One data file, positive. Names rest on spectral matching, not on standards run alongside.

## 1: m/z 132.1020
56.9652: 2, 60.0450: 1, 69.0702: 5 <C5H9+ (CH5NO2 lost)>, 72.9375: 18, 77.0132: 1, 86.0182: 1, 86.0602: 1, 86.0966: 100 <C5H12N+ (CH2O2 lost)>, 87.0998: 4, 88.0043: 3, 88.0233: 6, 89.0021: 1, 90.0551: 2, 90.9478: 9, 97.0087: 5, 97.0284: 3, 98.0074: 2, 99.0034: 11, 108.9584: 3, 113.9638: 13, 122.0194: 21, 132.1020: 4 <precursor>
What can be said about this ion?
Ion C6H14NO2+, likely [M+H]+ of C6H13NO2; structure open. Confidence 0.97. Elutes at 2.1 min.
Candidates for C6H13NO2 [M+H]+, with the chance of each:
  Leucine, CC(C)CC(N)C(=O)O (28%)
  Isoleucine, CCC(C)C(N)C(=O)O (12%)
  Norleucine, CCCCC(N)C(=O)O (5%)
  not listed (55%)

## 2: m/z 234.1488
56.9653: 7, 57.0341: 9 <C3H5O+>, 58.9609: 3, 71.0493: 2, 84.9597: 6, 93.0573: 8, 93.0698: 7 <C7H9+>, 94.0653: 12 <C6H8N+>, 95.0856: 14 <C7H11+>, 98.9756: 2, 99.9872: 4, 104.0494: 4, 113.0964: 2, 117.9977: 8, 118.0650: 9 <C8H8N+>, 121.0648: 30 <C8H9O+>, 122.0602: 8 <C7H8NO+>, 122.0684: 2, 130.0657: 2, 132.0809: 15 <C9H10N+>, 146.0962: 19 <C10H12N+ (C4H8O2 lost)>, 149.0357: 4, 152.9473: 4, 153.0385: 2, 158.9968: 3, 159.1052: 2, 162.0439: 15, 170.9578: 12, 171.0490: 9, 188.1434: 100 <C13H18N+ (CH2O2 lost)>, 189.1475: 6, 206.1540: 100 <C13H20NO+ (CO lost)>, 207.1579: 9, 210.9511: 12, 228.9605: 4, 234.1497: 13 <precursor>
What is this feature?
Composition C14H20NO2+; not identified further. Confidence 0.95. Elutes at 5.0 min.

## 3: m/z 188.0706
55.9349: 1, 69.0703: 1, 83.0852: 2, 84.9599: 7, 88.0216: 8, 88.9526: 3, 123.0802: 3, 128.0703: 2, 130.0649: 8 <C9H8N+ (C2H2O2 lost)>, 145.0521: 7, 146.0605: 23 <C9H8NO+ (C2H2O lost)>, 156.0443: 3, 160.0758: 77 <C10H10NO+ (CO lost)>, 161.0794: 3, 174.0548: 23 <C10H8NO2+ (CH2 lost)>, 188.0705: 100 <precursor>
Annotation?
Composition C11H10NO2+; not identified further. Confidence 0.99. Elutes at 3.8 min.

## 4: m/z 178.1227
58.0657: 16 <C3H8N+>, 61.9169: 1, 88.0215: 7, 91.0543: 12 <C7H7+ (C4H9NO lost)>, 100.1076: 1, 119.0492: 45 <C8H7O+ (C3H9N lost)>, 120.0523: 1, 128.9509: 1, 155.9752: 2, 178.1228: 100 <precursor>
What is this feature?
Composition C11H16NO+; not identified further. Confidence 1.00. Elutes at 6.2 min.
Candidates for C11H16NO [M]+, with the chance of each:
  (3-formylphenyl)methyl-trimethylazanium, C[N+](C)(C)Cc1cccc(C=O)c1 (34%)
  (2-formylphenyl)methyl-trimethylazanium, C[N+](C)(C)Cc1ccccc1C=O (27%)
  trimethyl(phenacyl)azanium, C[N+](C)(C)CC(=O)c1ccccc1 (16%)
  (4-formylphenyl)methyl-trimethylazanium, C[N+](C)(C)Cc1ccc(C=O)cc1 (4%)
  not listed (19%)

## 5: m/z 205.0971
56.9653: 3, 60.0423: 3, 60.0450: 18, 71.0488: 3, 76.1082: 3, 84.9599: 6, 113.9637: 3, 118.0653: 7 <C8H8N+ (C3H5NO2 lost)>, 123.0807: 3, 128.9515: 4, 130.0649: 4 <C9H8N+ (C2H5NO2 lost)>, 132.0817: 3 <C9H10N+ (C2H3NO2 lost)>, 144.0811: 7 <C10H10N+ (CH3NO2 lost)>, 146.0600: 77 <C9H8NO+ (C2H5NO lost)>, 146.9620: 4, 159.0925: 4 <C10H11N2+ (CH2O2 lost)>, 160.0757: 4 <C10H10NO+ (CH3NO lost)>, 163.0021: 5, 169.0859: 4, 176.9721: 4, 181.9511: 5, 188.0708: 100 <C11H10NO2+ (NH3 lost)>, 194.9831: 3
Best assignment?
[M+H]+ of C11H12N2O2. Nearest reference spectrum Tryptophan, NC(Cc1c[nH]c2ccccc12)C(=O)O; the fit is partial, so an isomer is as likely. Could also be O=C(O)CNCc1c[nH]c2ccccc12. Elutes at 2.9 min.

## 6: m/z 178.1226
57.9157: 1, 58.0656: 16 <C3H8N+>, 66.0230: 1, 88.0216: 7, 91.0542: 10 <C7H7+ (C4H9NO lost)>, 93.0472: 1, 119.0492: 44 <C8H7O+ (C3H9N lost)>, 120.0527: 1, 128.9505: 1, 131.9749: 1, 133.0649: 1, 146.9615: 2, 155.9747: 3, 161.0961: 2, 178.1227: 100 <precursor>
Annotation?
Composition C11H16NO+; not identified further. Confidence 1.00. Elutes at 3.7 min.
Candidates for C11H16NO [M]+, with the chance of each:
  (3-formylphenyl)methyl-trimethylazanium, C[N+](C)(C)Cc1cccc(C=O)c1 (34%)
  (2-formylphenyl)methyl-trimethylazanium, C[N+](C)(C)Cc1ccccc1C=O (27%)
  trimethyl(phenacyl)azanium, C[N+](C)(C)CC(=O)c1ccccc1 (16%)
  (4-formylphenyl)methyl-trimethylazanium, C[N+](C)(C)Cc1ccc(C=O)cc1 (4%)
  not listed (19%)

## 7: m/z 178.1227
56.9654: 2, 58.0655: 18 <C3H8N+>, 73.0287: 2, 88.0217: 8, 91.0542: 11 <C7H7+ (C4H9NO lost)>, 111.9692: 1, 119.0492: 50 <C8H7O+ (C3H9N lost)>, 128.9502: 1, 131.0685: 2, 131.9740: 3, 133.0648: 2, 155.9747: 2, 161.0593: 2, 178.1226: 100 <precursor>
Annotation?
Composition C11H16NO+; not identified further. Confidence 1.00. Elutes at 3.2 min.
Candidates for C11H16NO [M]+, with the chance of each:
  (3-formylphenyl)methyl-trimethylazanium, C[N+](C)(C)Cc1cccc(C=O)c1 (34%)
  (2-formylphenyl)methyl-trimethylazanium, C[N+](C)(C)Cc1ccccc1C=O (27%)
  trimethyl(phenacyl)azanium, C[N+](C)(C)CC(=O)c1ccccc1 (16%)
  (4-formylphenyl)methyl-trimethylazanium, C[N+](C)(C)Cc1ccc(C=O)cc1 (4%)
  not listed (19%)

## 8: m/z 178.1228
55.9349: 1, 56.9653: 1, 58.0656: 24 <C3H8N+>, 59.0733: 2, 73.0288: 6, 82.0657: 1, 88.0213: 5, 91.0544: 14 <C7H7+ (C4H9NO lost)>, 119.0493: 54 <C8H7O+ (C3H9N lost)>, 119.0854: 2 <C9H11+ (C2H5NO lost)>, 120.0522: 2, 128.9512: 2, 131.9742: 5, 132.0809: 52 <C9H10N+ (C2H6O lost)>, 134.0604: 3 <C8H8NO+ (C3H8 lost)>, 149.9857: 2, 155.9748: 2, 162.0554: 8, 172.9530: 2, 178.1228: 100 <precursor>
Annotation?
Composition C11H16NO+; not identified further. Confidence 1.00. Elutes at 2.7 min.
Candidates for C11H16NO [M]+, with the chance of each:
  trimethyl(phenacyl)azanium, C[N+](C)(C)CC(=O)c1ccccc1 (22%)
  (2-formylphenyl)methyl-trimethylazanium, C[N+](C)(C)Cc1ccccc1C=O (22%)
  not listed (56%)

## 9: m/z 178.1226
55.0790: 1, 58.0656: 16 <C3H8N+>, 59.0734: 2, 68.9730: 1, 73.0284: 2, 88.0216: 5, 88.9696: 1, 91.0541: 11 <C7H7+ (C4H9NO lost)>, 119.0492: 48 <C8H7O+ (C3H9N lost)>, 120.0531: 1, 128.9510: 3, 131.9737: 2, 146.9612: 2, 155.9751: 10, 178.1227: 100 <precursor>
Annotation?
Composition C11H16NO+; not identified further. Confidence 1.00. Elutes at 4.6 min.
Candidates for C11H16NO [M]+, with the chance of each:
  (3-formylphenyl)methyl-trimethylazanium, C[N+](C)(C)Cc1cccc(C=O)c1 (34%)
  (2-formylphenyl)methyl-trimethylazanium, C[N+](C)(C)Cc1ccccc1C=O (27%)
  trimethyl(phenacyl)azanium, C[N+](C)(C)CC(=O)c1ccccc1 (16%)
  (4-formylphenyl)methyl-trimethylazanium, C[N+](C)(C)Cc1ccc(C=O)cc1 (4%)
  not listed (19%)

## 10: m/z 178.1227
58.0656: 19 <C3H8N+>, 81.0700: 1, 88.0219: 8, 91.0541: 11 <C7H7+ (C4H9NO lost)>, 95.0857: 5 <C7H11+ (C4H5NO lost)>, 109.1013: 2 <C8H13+ (C3H3NO lost)>, 114.9710: 1, 119.0492: 45 <C8H7O+ (C3H9N lost)>, 120.0523: 1, 128.9509: 2, 143.9969: 1, 151.1482: 2, 155.9751: 5, 157.9521: 1, 178.1228: 100 <precursor>
Identity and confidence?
Composition C11H16NO+; not identified further. Confidence 1.00. Elutes at 5.6 min.
Candidates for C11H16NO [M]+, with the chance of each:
  (3-formylphenyl)methyl-trimethylazanium, C[N+](C)(C)Cc1cccc(C=O)c1 (34%)
  (2-formylphenyl)methyl-trimethylazanium, C[N+](C)(C)Cc1ccccc1C=O (27%)
  trimethyl(phenacyl)azanium, C[N+](C)(C)CC(=O)c1ccccc1 (16%)
  (4-formylphenyl)methyl-trimethylazanium, C[N+](C)(C)Cc1ccc(C=O)cc1 (4%)
  not listed (19%)

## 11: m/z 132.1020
56.9653: 4, 60.0449: 2, 69.0703: 4 <C5H9+ (CH5NO2 lost)>, 72.0810: 2, 72.9374: 9, 77.0131: 5, 79.0182: 4, 86.0182: 2, 86.0966: 100 <C5H12N+ (CH2O2 lost)>, 87.1000: 3, 88.0043: 5, 88.0232: 14, 89.0020: 3, 90.9478: 5, 97.0091: 3, 97.0285: 4, 98.0072: 3, 99.0033: 9, 108.9583: 2, 113.9637: 6, 115.9643: 2, 122.0193: 21, 132.1019: 4 <precursor>
What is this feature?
Ion C6H14NO2+, likely [M+H]+ of C6H13NO2; structure open. Confidence 0.97. Elutes at 2.7 min.
Candidates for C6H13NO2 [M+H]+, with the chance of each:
  Leucine, CC(C)CC(N)C(=O)O (49%)
  Isoleucine, CCC(C)C(N)C(=O)O (8%)
  Norleucine, CCCCC(N)C(=O)O (3%)
  not listed (40%)

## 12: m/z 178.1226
58.0656: 23 <C3H8N+>, 73.0288: 2, 88.0215: 9, 91.0543: 14 <C7H7+ (C4H9NO lost)>, 119.0492: 48 <C8H7O+ (C3H9N lost)>, 120.0533: 1, 121.1010: 2, 128.9508: 2, 146.9612: 2, 155.9745: 10, 178.1226: 100 <precursor>
What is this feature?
Composition C11H16NO+; not identified further. Confidence 1.00. Elutes at 5.1 min.
Candidates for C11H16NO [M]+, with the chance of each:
  (3-formylphenyl)methyl-trimethylazanium, C[N+](C)(C)Cc1cccc(C=O)c1 (34%)
  (2-formylphenyl)methyl-trimethylazanium, C[N+](C)(C)Cc1ccccc1C=O (27%)
  trimethyl(phenacyl)azanium, C[N+](C)(C)CC(=O)c1ccccc1 (16%)
  (4-formylphenyl)methyl-trimethylazanium, C[N+](C)(C)Cc1ccc(C=O)cc1 (4%)
  not listed (19%)
